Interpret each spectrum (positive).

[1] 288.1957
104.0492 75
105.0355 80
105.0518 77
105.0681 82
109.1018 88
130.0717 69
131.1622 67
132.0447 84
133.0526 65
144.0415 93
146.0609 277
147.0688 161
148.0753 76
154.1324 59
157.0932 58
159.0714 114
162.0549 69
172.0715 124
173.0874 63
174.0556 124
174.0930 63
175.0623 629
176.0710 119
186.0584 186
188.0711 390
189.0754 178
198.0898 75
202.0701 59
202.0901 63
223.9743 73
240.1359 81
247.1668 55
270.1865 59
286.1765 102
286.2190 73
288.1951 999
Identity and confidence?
Composition C18H26NO2+; not identified further. Class: Quinolines and derivatives. Eluted at 6.8 min.
Peak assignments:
m/z 104.0492 C7H6N+
m/z 109.1018 C8H13+
m/z 132.0447 C8H6NO+
m/z 146.0609 C9H8NO+
m/z 148.0753 C9H10NO+
m/z 162.0549 C9H8NO2+
m/z 174.0556 C10H8NO2+
m/z 176.0710 C10H10NO2+
m/z 188.0711 C11H10NO2+
m/z 270.1865 C18H24NO+ loss of H2O
m/z 288.1951 precursor

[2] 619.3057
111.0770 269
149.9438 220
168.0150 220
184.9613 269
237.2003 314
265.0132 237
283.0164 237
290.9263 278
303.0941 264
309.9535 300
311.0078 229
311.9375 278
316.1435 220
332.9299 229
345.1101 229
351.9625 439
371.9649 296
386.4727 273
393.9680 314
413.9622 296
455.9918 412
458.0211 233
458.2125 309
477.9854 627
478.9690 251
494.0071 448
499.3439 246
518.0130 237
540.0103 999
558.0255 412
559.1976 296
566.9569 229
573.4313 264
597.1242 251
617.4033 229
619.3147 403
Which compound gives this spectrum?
Unassigned. Eluted at 7.0 min.

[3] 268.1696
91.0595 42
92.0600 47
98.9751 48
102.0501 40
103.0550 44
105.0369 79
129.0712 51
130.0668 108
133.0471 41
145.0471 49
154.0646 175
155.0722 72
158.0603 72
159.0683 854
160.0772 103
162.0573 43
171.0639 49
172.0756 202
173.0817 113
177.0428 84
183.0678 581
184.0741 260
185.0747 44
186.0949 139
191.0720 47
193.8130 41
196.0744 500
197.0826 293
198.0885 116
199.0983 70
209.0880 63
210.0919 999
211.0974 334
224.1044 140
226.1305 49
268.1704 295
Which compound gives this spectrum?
Likely formula C18H21NO ([M+H]+, ion C18H22NO+). Class: Quinolines and derivatives. Eluted at 5.9 min.
Possible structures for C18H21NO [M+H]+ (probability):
CCCCCC=CC=Cc1cc(=O)c2ccccc2[nH]1 (in silico): 0.11
CCCCC=C1CC1c1[nH]c2ccccc2c(=O)c1C: 0.05
none of these: 0.84
Peak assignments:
m/z 103.0550 C8H7+
m/z 129.0712 C10H9+
m/z 154.0646 C11H8N+
m/z 158.0603 C10H8NO+
m/z 172.0756 C11H10NO+ loss of C7H12
m/z 196.0744 C13H10NO+ loss of C5H12
m/z 210.0919 C14H12NO+ loss of C4H10
m/z 268.1704 precursor

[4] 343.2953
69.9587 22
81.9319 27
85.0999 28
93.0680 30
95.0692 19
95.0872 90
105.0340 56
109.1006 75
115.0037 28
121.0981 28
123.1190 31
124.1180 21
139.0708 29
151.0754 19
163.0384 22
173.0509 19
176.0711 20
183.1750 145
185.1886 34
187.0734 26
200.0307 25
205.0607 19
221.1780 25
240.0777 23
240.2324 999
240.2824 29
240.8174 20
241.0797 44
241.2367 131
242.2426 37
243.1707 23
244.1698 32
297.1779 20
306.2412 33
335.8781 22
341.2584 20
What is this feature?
Composition C19H39N2O3+; not identified further. Class: Carboxylic acids and derivatives. Eluted at 5.4 min.
Peak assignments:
m/z 105.0340 C7H5O+
m/z 109.1006 C8H13+
m/z 183.1750 C12H23O+
m/z 240.2324 C15H30NO+

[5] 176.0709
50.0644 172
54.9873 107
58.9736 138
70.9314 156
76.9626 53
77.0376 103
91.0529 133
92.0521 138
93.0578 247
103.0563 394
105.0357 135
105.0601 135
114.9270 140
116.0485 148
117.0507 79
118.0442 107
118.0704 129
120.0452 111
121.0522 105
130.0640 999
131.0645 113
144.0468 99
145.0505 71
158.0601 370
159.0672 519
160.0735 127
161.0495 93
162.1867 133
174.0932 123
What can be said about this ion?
Likely formula C10H9NO2 ([M+H]+, ion C10H10NO2+). Class: Quinolines and derivatives. Eluted at 2.9 min.
Peak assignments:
m/z 77.0376 C6H5+ loss of C4H5NO2
m/z 91.0529 C7H7+ loss of C3H3NO2
m/z 116.0485 C8H6N+ loss of C2H4O2
m/z 120.0452 C7H6NO+ loss of C3H4O
m/z 130.0640 C9H8N+ loss of CH2O2
m/z 158.0601 C10H8NO+ loss of H2O

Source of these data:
Species named by the depositors: Homo sapiens
Acquired on: maXis
Preparation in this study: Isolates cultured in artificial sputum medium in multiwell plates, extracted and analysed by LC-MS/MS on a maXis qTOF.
Material: culture
Medium: artificial sputum medium
Project: CF Strains ASM Media
Tags: Cystic Fibrosis, isolates, pathogen
Repository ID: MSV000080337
